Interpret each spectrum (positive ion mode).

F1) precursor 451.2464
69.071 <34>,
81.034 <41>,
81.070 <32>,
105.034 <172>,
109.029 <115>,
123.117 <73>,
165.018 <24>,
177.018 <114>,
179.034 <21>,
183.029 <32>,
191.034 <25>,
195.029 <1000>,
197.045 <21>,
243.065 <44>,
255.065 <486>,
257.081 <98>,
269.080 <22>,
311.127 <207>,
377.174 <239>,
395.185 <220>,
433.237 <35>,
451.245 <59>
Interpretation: Composition C28H35O5+; not identified further. Confidence 0.99. CE 27.5.
Annotated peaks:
  81.034 C5H5O+
  105.034 C7H5O+
  109.029 C6H5O2+
  123.117 C9H15+
  177.018 C9H5O4+
  195.029 C9H7O5+
  243.065 C14H11O4+
  255.065 C15H11O4+ loss of C13H24O
  257.081 C15H13O4+ loss of C13H22O
  311.127 C19H19O4+ loss of C9H16O
  377.174 C24H25O4+ loss of C4H10O
  395.185 C24H27O5+ loss of C4H8
  451.245 C28H35O5+ precursor

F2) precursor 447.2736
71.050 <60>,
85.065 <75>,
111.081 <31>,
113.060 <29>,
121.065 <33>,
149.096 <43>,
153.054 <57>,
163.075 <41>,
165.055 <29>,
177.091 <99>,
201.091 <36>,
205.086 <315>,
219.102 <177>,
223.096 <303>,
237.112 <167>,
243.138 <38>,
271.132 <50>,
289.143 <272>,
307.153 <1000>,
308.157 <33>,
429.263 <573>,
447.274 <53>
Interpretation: Composition C26H39O6+; not identified further. Confidence 1.00. CE 27.5.
Annotated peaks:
  71.050 C4H7O+
  85.065 C5H9O+
  149.096 C10H13O+
  153.054 C8H9O3+
  163.075 C10H11O2+
  177.091 C11H13O2+
  205.086 C12H13O3+
  219.102 C13H15O3+
  223.096 C12H15O4+
  237.112 C13H17O4+
  271.132 C17H19O3+ loss of C9H20O3
  289.143 C17H21O4+ loss of C9H18O2
  307.153 C17H23O5+ loss of C9H16O
  429.263 C26H37O5+ loss of H2O
  447.274 C26H39O6+ precursor

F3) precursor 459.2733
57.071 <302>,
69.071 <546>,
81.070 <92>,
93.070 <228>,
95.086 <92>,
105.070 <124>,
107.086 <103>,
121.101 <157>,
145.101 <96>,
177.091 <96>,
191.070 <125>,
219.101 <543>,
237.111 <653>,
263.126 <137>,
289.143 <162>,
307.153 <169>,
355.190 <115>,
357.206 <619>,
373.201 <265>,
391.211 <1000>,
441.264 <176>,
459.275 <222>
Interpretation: Composition C27H39O6+; not identified further. Confidence 0.99. CE 27.5.
Annotated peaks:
  57.071 C4H9+
  69.071 C5H9+
  81.070 C6H9+
  93.070 C7H9+
  95.086 C7H11+
  105.070 C8H9+
  107.086 C8H11+
  121.101 C9H13+
  145.101 C11H13+
  177.091 C11H13O2+
  191.070 C11H11O3+
  219.101 C13H15O3+
  237.111 C13H17O4+
  289.143 C17H21O4+ loss of C10H18O2
  307.153 C17H23O5+ loss of C10H16O
  355.190 C22H27O4+ loss of C5H12O2
  357.206 C22H29O4+ loss of C5H10O2
  373.201 C22H29O5+ loss of C5H10O
  391.211 C22H31O6+ loss of C5H8
  441.264 C27H37O5+ loss of H2O
  459.275 C27H39O6+ precursor

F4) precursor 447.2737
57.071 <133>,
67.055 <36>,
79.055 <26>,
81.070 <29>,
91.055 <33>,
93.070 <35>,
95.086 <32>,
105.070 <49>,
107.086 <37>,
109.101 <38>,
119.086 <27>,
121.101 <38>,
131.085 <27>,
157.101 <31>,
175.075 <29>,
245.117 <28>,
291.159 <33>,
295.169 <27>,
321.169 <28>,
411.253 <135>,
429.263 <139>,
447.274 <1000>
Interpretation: Composition C26H39O6+; not identified further. Confidence 0.98. CE 27.5.
Annotated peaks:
  57.071 C4H9+
  67.055 C5H7+
  79.055 C6H7+
  81.070 C6H9+
  91.055 C7H7+
  93.070 C7H9+
  95.086 C7H11+
  105.070 C8H9+
  107.086 C8H11+
  109.101 C8H13+
  119.086 C9H11+
  121.101 C9H13+
  131.085 C10H11+
  157.101 C12H13+
  175.075 C11H11O2+
  245.117 C15H17O3+
  291.159 C17H23O4+ loss of C9H16O2
  321.169 C18H25O5+ loss of C8H14O
  411.253 C26H35O4+ loss of 2 H2O
  429.263 C26H37O5+ loss of H2O
  447.274 C26H39O6+ precursor

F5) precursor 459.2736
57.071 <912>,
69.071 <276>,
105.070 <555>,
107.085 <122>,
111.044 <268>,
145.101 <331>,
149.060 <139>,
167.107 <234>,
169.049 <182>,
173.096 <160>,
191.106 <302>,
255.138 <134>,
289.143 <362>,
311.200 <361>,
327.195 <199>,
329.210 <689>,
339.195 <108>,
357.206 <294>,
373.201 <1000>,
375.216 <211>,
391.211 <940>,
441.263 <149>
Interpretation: Ion C27H39O6+, likely [M+H]+ of C27H38O6; structure open. Confidence 0.92. CE 27.5.
Annotated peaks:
  57.071 C4H9+
  69.071 C5H9+
  105.070 C8H9+
  107.085 C8H11+
  111.044 C6H7O2+
  145.101 C11H13+
  149.060 C9H9O2+
  167.107 C10H15O2+
  169.049 C8H9O4+
  173.096 C12H13O+
  191.106 C12H15O2+
  255.138 C17H19O2+
  289.143 C17H21O4+ loss of C10H18O2
  311.200 C21H27O2+ loss of C6H12O4
  327.195 C21H27O3+ loss of C6H12O3
  329.210 C21H29O3+ loss of C6H10O3
  339.195 C22H27O3+ loss of C5H12O3
  357.206 C22H29O4+ loss of C5H10O2
  373.201 C22H29O5+ loss of C5H10O
  375.216 C22H31O5+ loss of C5H8O
  391.211 C22H31O6+ loss of C5H8
  441.263 C27H37O5+ loss of H2O
Possible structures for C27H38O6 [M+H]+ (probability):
  CCC(C)C(=O)C1=C(O)C(C)(CC=C(C)C)C(=O)C2(CC3C(C=CC3(C)O)C(C)(O)C2)C1=O (in silico): 13%
  CCC(C)C(=O)C1=C(O)C(C)(CC=C(C)C)C(=O)C2(CC3=C(CO)CCC3C(C)(O)C2)C1=O (in silico): 3%
  other: 84%

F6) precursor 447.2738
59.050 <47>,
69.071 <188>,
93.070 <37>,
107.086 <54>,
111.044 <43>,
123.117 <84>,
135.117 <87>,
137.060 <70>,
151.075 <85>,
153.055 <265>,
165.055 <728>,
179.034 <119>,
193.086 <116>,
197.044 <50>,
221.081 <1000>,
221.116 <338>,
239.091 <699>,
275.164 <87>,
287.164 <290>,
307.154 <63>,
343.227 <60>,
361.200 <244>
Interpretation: Composition C26H39O6+; not identified further. Confidence 0.98. CE 27.5.
Annotated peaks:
  59.050 C3H7O+
  69.071 C5H9+
  107.086 C8H11+
  111.044 C6H7O2+
  123.117 C9H15+
  135.117 C10H15+
  137.060 C8H9O2+
  151.075 C9H11O2+
  153.055 C8H9O3+
  165.055 C9H9O3+
  179.034 C9H7O4+
  193.086 C11H13O3+
  197.044 C9H9O5+
  221.081 C12H13O4+
  239.091 C12H15O5+
  275.164 C17H23O3+ loss of C9H16O3
  287.164 C18H23O3+ loss of C8H16O3
  307.154 C17H23O5+ loss of C9H16O
  343.227 C22H31O3+ loss of C4H8O3
  361.200 C21H29O5+ loss of C5H10O

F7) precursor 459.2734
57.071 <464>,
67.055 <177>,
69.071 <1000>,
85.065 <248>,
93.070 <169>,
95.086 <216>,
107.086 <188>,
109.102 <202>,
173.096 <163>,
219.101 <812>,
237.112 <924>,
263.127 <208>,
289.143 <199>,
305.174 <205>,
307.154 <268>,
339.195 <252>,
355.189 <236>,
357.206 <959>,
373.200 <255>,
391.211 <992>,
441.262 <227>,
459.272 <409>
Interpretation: Composition C27H39O6+; not identified further. Confidence 0.99. CE 27.5.
Annotated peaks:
  57.071 C4H9+
  67.055 C5H7+
  69.071 C5H9+
  85.065 C5H9O+
  93.070 C7H9+
  95.086 C7H11+
  107.086 C8H11+
  109.102 C8H13+
  173.096 C12H13O+
  219.101 C13H15O3+
  237.112 C13H17O4+
  289.143 C17H21O4+ loss of C10H18O2
  305.174 C18H25O4+ loss of C9H14O2
  307.154 C17H23O5+ loss of C10H16O
  339.195 C22H27O3+ loss of C5H12O3
  357.206 C22H29O4+ loss of C5H10O2
  373.200 C22H29O5+ loss of C5H10O
  391.211 C22H31O6+ loss of C5H8
  441.262 C27H37O5+ loss of H2O
  459.272 C27H39O6+ precursor

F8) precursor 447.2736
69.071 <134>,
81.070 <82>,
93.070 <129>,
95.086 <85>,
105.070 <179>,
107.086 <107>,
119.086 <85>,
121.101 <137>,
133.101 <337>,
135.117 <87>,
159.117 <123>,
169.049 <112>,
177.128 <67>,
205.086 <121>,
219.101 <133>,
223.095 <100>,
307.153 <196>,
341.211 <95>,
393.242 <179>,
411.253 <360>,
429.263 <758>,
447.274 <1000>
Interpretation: Composition C26H39O6+; not identified further. Confidence 0.99. CE 27.5.
Annotated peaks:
  69.071 C5H9+
  81.070 C6H9+
  93.070 C7H9+
  95.086 C7H11+
  105.070 C8H9+
  107.086 C8H11+
  119.086 C9H11+
  121.101 C9H13+
  133.101 C10H13+
  135.117 C10H15+
  159.117 C12H15+
  169.049 C8H9O4+
  177.128 C12H17O+
  205.086 C12H13O3+
  219.101 C13H15O3+
  341.211 C22H29O3+ loss of C4H10O3
  393.242 C26H33O3+ loss of 3 H2O
  411.253 C26H35O4+ loss of 2 H2O
  429.263 C26H37O5+ loss of H2O
  447.274 C26H39O6+ precursor

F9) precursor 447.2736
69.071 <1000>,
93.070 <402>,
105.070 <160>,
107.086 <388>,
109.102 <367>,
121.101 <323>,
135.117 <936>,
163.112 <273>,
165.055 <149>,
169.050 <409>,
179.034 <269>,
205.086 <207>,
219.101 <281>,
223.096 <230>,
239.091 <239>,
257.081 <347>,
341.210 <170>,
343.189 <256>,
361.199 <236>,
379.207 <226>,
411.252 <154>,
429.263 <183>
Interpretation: Composition C26H39O6+; not identified further. Confidence 0.99. CE 27.5.
Annotated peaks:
  69.071 C5H9+
  93.070 C7H9+
  105.070 C8H9+
  107.086 C8H11+
  109.102 C8H13+
  121.101 C9H13+
  135.117 C10H15+
  163.112 C11H15O+
  165.055 C9H9O3+
  169.050 C8H9O4+
  179.034 C9H7O4+
  205.086 C12H13O3+
  219.101 C13H15O3+
  223.096 C12H15O4+
  239.091 C12H15O5+
  429.263 C26H37O5+ loss of H2O
Possible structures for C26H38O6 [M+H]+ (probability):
  CC(C)=CCC1(C)C(=O)C(C(=O)C(C)C)=C(O)C(C2CC3(C(C)(C)O)CCC2(C)O3)=C1O: 7%
  CC(C)=CCC1(C)C(=O)C(C(=O)C(C)C)=C(O)C2(CC3C(CCC3(C)O)C(C)(O)C2)C1=O: 3%
  other: 90%

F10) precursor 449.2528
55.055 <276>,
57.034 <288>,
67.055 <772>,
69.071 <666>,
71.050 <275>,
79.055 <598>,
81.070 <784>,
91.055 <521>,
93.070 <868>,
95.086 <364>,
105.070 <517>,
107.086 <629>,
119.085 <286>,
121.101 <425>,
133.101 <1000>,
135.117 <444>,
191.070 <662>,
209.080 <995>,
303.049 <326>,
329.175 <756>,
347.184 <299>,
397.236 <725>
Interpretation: Composition C25H37O7+; not identified further. Confidence 0.95. CE 27.5.
Annotated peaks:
  55.055 C4H7+
  57.034 C3H5O+
  67.055 C5H7+
  69.071 C5H9+
  71.050 C4H7O+
  79.055 C6H7+
  81.070 C6H9+
  91.055 C7H7+
  93.070 C7H9+
  95.086 C7H11+
  105.070 C8H9+
  107.086 C8H11+
  119.085 C9H11+
  121.101 C9H13+
  133.101 C10H13+
  135.117 C10H15+
  191.070 C11H11O3+
  209.080 C11H13O4+
  329.175 C20H25O4+ loss of C5H12O3

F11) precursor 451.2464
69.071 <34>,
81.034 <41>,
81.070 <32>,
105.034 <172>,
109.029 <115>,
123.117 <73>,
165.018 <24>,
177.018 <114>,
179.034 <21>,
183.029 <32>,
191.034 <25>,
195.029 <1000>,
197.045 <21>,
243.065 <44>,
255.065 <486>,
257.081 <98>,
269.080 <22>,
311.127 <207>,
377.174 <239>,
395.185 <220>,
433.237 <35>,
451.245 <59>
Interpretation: Composition C28H35O5+; not identified further. Confidence 0.99. CE 27.5.
Annotated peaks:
  81.034 C5H5O+
  105.034 C7H5O+
  109.029 C6H5O2+
  123.117 C9H15+
  177.018 C9H5O4+
  195.029 C9H7O5+
  243.065 C14H11O4+
  255.065 C15H11O4+ loss of C13H24O
  257.081 C15H13O4+ loss of C13H22O
  311.127 C19H19O4+ loss of C9H16O
  377.174 C24H25O4+ loss of C4H10O
  395.185 C24H27O5+ loss of C4H8
  451.245 C28H35O5+ precursor

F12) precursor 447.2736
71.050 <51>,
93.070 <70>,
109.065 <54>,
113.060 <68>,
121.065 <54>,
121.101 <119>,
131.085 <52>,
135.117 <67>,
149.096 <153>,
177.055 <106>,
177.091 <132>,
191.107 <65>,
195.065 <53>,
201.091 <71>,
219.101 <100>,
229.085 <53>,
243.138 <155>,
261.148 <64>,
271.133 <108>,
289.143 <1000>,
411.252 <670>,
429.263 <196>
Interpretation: Composition C26H39O6+; not identified further. Confidence 1.00. CE 27.5.
Annotated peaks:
  71.050 C4H7O+
  93.070 C7H9+
  109.065 C7H9O+
  113.060 C6H9O2+
  121.065 C8H9O+
  121.101 C9H13+
  131.085 C10H11+
  135.117 C10H15+
  149.096 C10H13O+
  177.055 C10H9O3+
  177.091 C11H13O2+
  191.107 C12H15O2+
  195.065 C10H11O4+
  201.091 C13H13O2+
  219.101 C13H15O3+
  229.085 C14H13O3+
  243.138 C16H19O2+
  261.148 C16H21O3+ loss of C10H18O3
  271.133 C17H19O3+ loss of C9H20O3
  289.143 C17H21O4+ loss of C9H18O2
  411.252 C26H35O4+ loss of 2 H2O
  429.263 C26H37O5+ loss of H2O

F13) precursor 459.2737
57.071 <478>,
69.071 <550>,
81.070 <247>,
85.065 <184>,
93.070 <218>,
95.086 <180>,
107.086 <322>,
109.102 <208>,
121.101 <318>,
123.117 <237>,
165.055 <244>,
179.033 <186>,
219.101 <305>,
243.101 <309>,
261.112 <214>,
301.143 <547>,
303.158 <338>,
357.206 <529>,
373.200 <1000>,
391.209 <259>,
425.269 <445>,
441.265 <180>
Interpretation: Composition C27H39O6+; not identified further. Confidence 0.99. CE 27.5.
Annotated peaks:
  57.071 C4H9+
  69.071 C5H9+
  81.070 C6H9+
  85.065 C5H9O+
  93.070 C7H9+
  95.086 C7H11+
  107.086 C8H11+
  109.102 C8H13+
  121.101 C9H13+
  123.117 C9H15+
  165.055 C9H9O3+
  179.033 C9H7O4+
  219.101 C13H15O3+
  243.101 C15H15O3+
  261.112 C15H17O4+ loss of C12H22O2
  301.143 C18H21O4+ loss of C9H18O2
  357.206 C22H29O4+ loss of C5H10O2
  373.200 C22H29O5+ loss of C5H10O
  441.265 C27H37O5+ loss of H2O

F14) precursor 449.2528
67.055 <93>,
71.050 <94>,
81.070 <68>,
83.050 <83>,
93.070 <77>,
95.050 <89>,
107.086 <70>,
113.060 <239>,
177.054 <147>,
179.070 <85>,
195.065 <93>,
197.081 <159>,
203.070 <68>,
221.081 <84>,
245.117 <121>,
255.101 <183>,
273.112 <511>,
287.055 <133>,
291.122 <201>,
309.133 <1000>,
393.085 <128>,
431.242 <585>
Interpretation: Ion C25H37O7+, likely [M+H]+ of C25H36O7; structure open. Confidence 0.80. CE 27.5.
Annotated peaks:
  67.055 C5H7+
  71.050 C4H7O+
  81.070 C6H9+
  83.050 C5H7O+
  93.070 C7H9+
  95.050 C6H7O+
  107.086 C8H11+
  113.060 C6H9O2+
  177.054 C10H9O3+
  179.070 C10H11O3+
  195.065 C10H11O4+
  197.081 C10H13O4+
  203.070 C12H11O3+
  221.081 C12H13O4+
  245.117 C15H17O3+
  273.112 C16H17O4+ loss of C9H20O3
  291.122 C16H19O5+ loss of C9H18O2
  309.133 C16H21O6+ loss of C9H16O
  431.242 C25H35O6+ loss of H2O

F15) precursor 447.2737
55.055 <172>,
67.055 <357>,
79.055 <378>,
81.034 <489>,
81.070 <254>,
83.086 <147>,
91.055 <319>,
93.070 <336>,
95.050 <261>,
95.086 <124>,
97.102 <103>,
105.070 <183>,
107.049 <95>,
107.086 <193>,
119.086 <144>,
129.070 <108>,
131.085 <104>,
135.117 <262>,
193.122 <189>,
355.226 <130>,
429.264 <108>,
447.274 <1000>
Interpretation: Composition C26H39O6+; not identified further. Confidence 0.99. CE 27.5.
Annotated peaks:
  55.055 C4H7+
  67.055 C5H7+
  79.055 C6H7+
  81.034 C5H5O+
  81.070 C6H9+
  83.086 C6H11+
  91.055 C7H7+
  93.070 C7H9+
  95.050 C6H7O+
  95.086 C7H11+
  97.102 C7H13+
  105.070 C8H9+
  107.049 C7H7O+
  107.086 C8H11+
  119.086 C9H11+
  129.070 C10H9+
  131.085 C10H11+
  135.117 C10H15+
  193.122 C12H17O2+
  355.226 C23H31O3+ loss of C3H8O3
  429.264 C26H37O5+ loss of H2O
  447.274 C26H39O6+ precursor

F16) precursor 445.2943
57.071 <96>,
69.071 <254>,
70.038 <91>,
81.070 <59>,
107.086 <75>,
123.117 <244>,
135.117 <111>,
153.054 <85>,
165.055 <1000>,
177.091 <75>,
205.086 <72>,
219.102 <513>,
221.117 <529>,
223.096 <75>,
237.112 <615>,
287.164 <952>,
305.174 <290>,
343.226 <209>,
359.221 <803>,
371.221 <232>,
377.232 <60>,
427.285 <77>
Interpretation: Composition C27H41O5+; not identified further. Confidence 0.99. CE 27.5.
Annotated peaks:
  57.071 C4H9+
  69.071 C5H9+
  81.070 C6H9+
  107.086 C8H11+
  123.117 C9H15+
  135.117 C10H15+
  153.054 C8H9O3+
  165.055 C9H9O3+
  177.091 C11H13O2+
  205.086 C12H13O3+
  219.102 C13H15O3+
  221.117 C13H17O3+
  223.096 C12H15O4+
  237.112 C13H17O4+
  287.164 C18H23O3+ loss of C9H18O2
  305.174 C18H25O4+ loss of C9H16O
  343.226 C22H31O3+ loss of C5H10O2
  359.221 C22H31O4+ loss of C5H10O
  371.221 C23H31O4+ loss of C4H10O
  377.232 C22H33O5+ loss of C5H8
  427.285 C27H39O4+ loss of H2O

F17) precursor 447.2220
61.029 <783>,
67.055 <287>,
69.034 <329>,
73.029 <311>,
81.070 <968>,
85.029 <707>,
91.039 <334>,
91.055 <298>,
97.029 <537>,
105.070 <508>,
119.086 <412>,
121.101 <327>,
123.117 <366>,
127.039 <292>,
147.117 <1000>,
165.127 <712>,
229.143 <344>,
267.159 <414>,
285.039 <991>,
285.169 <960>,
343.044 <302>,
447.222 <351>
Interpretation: Composition C21H35O10+; not identified further. Confidence 0.99. CE 27.5.
Annotated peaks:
  61.029 C2H5O2+
  67.055 C5H7+
  69.034 C4H5O+
  73.029 C3H5O2+
  81.070 C6H9+
  85.029 C4H5O2+
  91.039 C3H7O3+
  91.055 C7H7+
  97.029 C5H5O2+
  105.070 C8H9+
  119.086 C9H11+
  121.101 C9H13+
  123.117 C9H15+
  127.039 C6H7O3+
  147.117 C11H15+
  165.127 C11H17O+
  229.143 C12H21O4+
  267.159 C15H23O4+ loss of C6H12O6
  285.169 C15H25O5+ loss of C6H10O5
  447.222 C21H35O10+ precursor

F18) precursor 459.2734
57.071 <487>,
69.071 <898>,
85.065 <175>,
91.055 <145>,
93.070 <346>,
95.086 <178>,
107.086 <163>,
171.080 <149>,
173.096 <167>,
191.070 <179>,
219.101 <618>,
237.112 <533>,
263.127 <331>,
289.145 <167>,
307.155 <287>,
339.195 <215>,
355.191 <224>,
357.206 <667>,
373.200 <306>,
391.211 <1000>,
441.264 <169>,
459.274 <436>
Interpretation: Composition C27H39O6+; not identified further. Confidence 0.99. CE 27.5.
Annotated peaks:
  57.071 C4H9+
  69.071 C5H9+
  85.065 C5H9O+
  91.055 C7H7+
  93.070 C7H9+
  95.086 C7H11+
  107.086 C8H11+
  171.080 C12H11O+
  173.096 C12H13O+
  191.070 C11H11O3+
  219.101 C13H15O3+
  237.112 C13H17O4+
  263.127 C15H19O4+ loss of C12H20O2
  289.145 C17H21O4+ loss of C10H18O2
  307.155 C17H23O5+ loss of C10H16O
  339.195 C22H27O3+ loss of C5H12O3
  355.191 C22H27O4+ loss of C5H12O2
  357.206 C22H29O4+ loss of C5H10O2
  373.200 C22H29O5+ loss of C5H10O
  391.211 C22H31O6+ loss of C5H8
  441.264 C27H37O5+ loss of H2O
  459.274 C27H39O6+ precursor

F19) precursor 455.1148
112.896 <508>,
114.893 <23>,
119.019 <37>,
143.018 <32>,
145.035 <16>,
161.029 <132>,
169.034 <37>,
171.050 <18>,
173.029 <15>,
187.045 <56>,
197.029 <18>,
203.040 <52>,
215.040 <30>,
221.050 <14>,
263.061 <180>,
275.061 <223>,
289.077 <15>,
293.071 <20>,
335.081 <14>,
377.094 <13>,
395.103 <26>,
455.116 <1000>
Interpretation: No confident match or formula. CE 27.5.

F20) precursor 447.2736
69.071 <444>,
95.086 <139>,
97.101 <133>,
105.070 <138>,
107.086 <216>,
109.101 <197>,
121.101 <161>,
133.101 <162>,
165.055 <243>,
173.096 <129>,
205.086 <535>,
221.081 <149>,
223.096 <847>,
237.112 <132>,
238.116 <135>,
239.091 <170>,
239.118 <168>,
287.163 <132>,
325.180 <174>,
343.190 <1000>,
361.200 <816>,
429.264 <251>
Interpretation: Composition C26H39O6+; not identified further. Confidence 0.99. CE 27.5.
Annotated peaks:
  69.071 C5H9+
  95.086 C7H11+
  97.101 C7H13+
  105.070 C8H9+
  107.086 C8H11+
  109.101 C8H13+
  121.101 C9H13+
  133.101 C10H13+
  165.055 C9H9O3+
  173.096 C12H13O+
  205.086 C12H13O3+
  221.081 C12H13O4+
  223.096 C12H15O4+
  237.112 C13H17O4+
  239.091 C12H15O5+
  343.190 C21H27O4+ loss of C5H12O2
  429.264 C26H37O5+ loss of H2O
Possible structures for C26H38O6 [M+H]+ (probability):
  CC(C)=CCC1(C)C(=O)C(C(=O)C(C)C)=C(O)C(C2CC3(C(C)(C)O)CCC2(C)O3)=C1O: 21%
  CC(C)=CCC1(C)C(=O)C(C(=O)C(C)C)=C(O)C2(CC3C(CCC3(C)O)C(C)(O)C2)C1=O: 12%
  other: 67%

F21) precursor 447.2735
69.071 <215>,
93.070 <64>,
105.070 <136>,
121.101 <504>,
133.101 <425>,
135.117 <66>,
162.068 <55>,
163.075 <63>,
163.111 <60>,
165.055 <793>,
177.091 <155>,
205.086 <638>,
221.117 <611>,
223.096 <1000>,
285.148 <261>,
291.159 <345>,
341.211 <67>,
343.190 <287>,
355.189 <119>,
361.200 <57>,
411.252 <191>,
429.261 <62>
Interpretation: Composition C26H39O6+; not identified further. Confidence 0.99. CE 27.5.
Annotated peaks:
  69.071 C5H9+
  93.070 C7H9+
  105.070 C8H9+
  121.101 C9H13+
  133.101 C10H13+
  135.117 C10H15+
  163.075 C10H11O2+
  163.111 C11H15O+
  165.055 C9H9O3+
  177.091 C11H13O2+
  205.086 C12H13O3+
  221.117 C13H17O3+
  223.096 C12H15O4+
  285.148 C18H21O3+ loss of C8H18O3
  291.159 C17H23O4+ loss of C9H16O2
  341.211 C22H29O3+ loss of C4H10O3
  343.190 C21H27O4+ loss of C5H12O2
  361.200 C21H29O5+ loss of C5H10O
  411.252 C26H35O4+ loss of 2 H2O

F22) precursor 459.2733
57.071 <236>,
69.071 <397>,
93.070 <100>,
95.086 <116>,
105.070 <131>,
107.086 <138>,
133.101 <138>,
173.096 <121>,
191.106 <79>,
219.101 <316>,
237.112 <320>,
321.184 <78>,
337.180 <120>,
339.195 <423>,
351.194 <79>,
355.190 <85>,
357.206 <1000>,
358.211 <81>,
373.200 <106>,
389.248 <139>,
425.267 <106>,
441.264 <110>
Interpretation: Composition C27H39O6+; not identified further. Confidence 0.99. CE 27.5.
Annotated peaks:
  57.071 C4H9+
  69.071 C5H9+
  93.070 C7H9+
  95.086 C7H11+
  105.070 C8H9+
  107.086 C8H11+
  133.101 C10H13+
  173.096 C12H13O+
  191.106 C12H15O2+
  219.101 C13H15O3+
  237.112 C13H17O4+
  339.195 C22H27O3+ loss of C5H12O3
  355.190 C22H27O4+ loss of C5H12O2
  357.206 C22H29O4+ loss of C5H10O2
  373.200 C22H29O5+ loss of C5H10O
  441.264 C27H37O5+ loss of H2O

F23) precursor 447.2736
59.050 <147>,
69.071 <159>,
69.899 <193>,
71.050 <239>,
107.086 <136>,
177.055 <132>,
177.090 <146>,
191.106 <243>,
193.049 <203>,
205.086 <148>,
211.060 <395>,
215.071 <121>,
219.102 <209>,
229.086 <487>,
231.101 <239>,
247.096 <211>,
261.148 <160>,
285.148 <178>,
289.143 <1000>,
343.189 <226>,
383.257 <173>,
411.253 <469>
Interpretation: Composition C26H39O6+; not identified further. Confidence 0.98. CE 27.5.
Annotated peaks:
  59.050 C3H7O+
  69.071 C5H9+
  71.050 C4H7O+
  107.086 C8H11+
  177.055 C10H9O3+
  177.090 C11H13O2+
  191.106 C12H15O2+
  193.049 C10H9O4+
  205.086 C12H13O3+
  211.060 C10H11O5+
  215.071 C13H11O3+
  219.102 C13H15O3+
  229.086 C14H13O3+
  231.101 C14H15O3+
  247.096 C14H15O4+
  261.148 C16H21O3+ loss of C10H18O3
  289.143 C17H21O4+ loss of C9H18O2
  383.257 C25H35O3+ loss of CH2O2 + H2O
  411.253 C26H35O4+ loss of 2 H2O

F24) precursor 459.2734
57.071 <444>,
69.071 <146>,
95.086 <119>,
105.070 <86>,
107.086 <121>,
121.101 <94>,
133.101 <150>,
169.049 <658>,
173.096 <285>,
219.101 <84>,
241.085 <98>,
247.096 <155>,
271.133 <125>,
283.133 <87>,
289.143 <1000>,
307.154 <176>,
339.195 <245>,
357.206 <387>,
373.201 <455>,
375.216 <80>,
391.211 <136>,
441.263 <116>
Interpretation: Composition C27H39O6+; not identified further. Confidence 0.99. CE 27.5.
Annotated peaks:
  57.071 C4H9+
  69.071 C5H9+
  95.086 C7H11+
  105.070 C8H9+
  107.086 C8H11+
  121.101 C9H13+
  133.101 C10H13+
  169.049 C8H9O4+
  173.096 C12H13O+
  219.101 C13H15O3+
  241.085 C15H13O3+
  247.096 C14H15O4+
  271.133 C17H19O3+ loss of C10H20O3
  283.133 C18H19O3+ loss of C9H20O3
  289.143 C17H21O4+ loss of C10H18O2
  307.154 C17H23O5+ loss of C10H16O
  339.195 C22H27O3+ loss of C5H12O3
  357.206 C22H29O4+ loss of C5H10O2
  373.201 C22H29O5+ loss of C5H10O
  375.216 C22H31O5+ loss of C5H8O
  391.211 C22H31O6+ loss of C5H8
  441.263 C27H37O5+ loss of H2O

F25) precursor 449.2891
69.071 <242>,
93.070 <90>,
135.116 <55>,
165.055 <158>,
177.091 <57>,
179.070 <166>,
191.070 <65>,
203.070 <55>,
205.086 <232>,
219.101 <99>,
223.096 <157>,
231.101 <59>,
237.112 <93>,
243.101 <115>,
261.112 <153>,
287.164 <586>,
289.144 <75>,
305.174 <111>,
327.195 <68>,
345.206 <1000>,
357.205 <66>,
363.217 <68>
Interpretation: Composition C26H41O6+; not identified further. Confidence 0.98. CE 27.5.
Annotated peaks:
  69.071 C5H9+
  93.070 C7H9+
  135.116 C10H15+
  165.055 C9H9O3+
  177.091 C11H13O2+
  179.070 C10H11O3+
  191.070 C11H11O3+
  203.070 C12H11O3+
  205.086 C12H13O3+
  219.101 C13H15O3+
  223.096 C12H15O4+
  231.101 C14H15O3+
  237.112 C13H17O4+
  243.101 C15H15O3+
  261.112 C15H17O4+ loss of C11H24O2
  287.164 C18H23O3+ loss of C8H18O3
  289.144 C17H21O4+ loss of C9H20O2
  305.174 C18H25O4+ loss of C8H16O2
  345.206 C21H29O4+ loss of C5H12O2
  363.217 C21H31O5+ loss of C5H10O

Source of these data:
Study organism: Hypericum longistylum
Acquired on: Q Exactive
Study: Reference metabolome of Hypericum longistylum, several tissues, redundant spectra removed
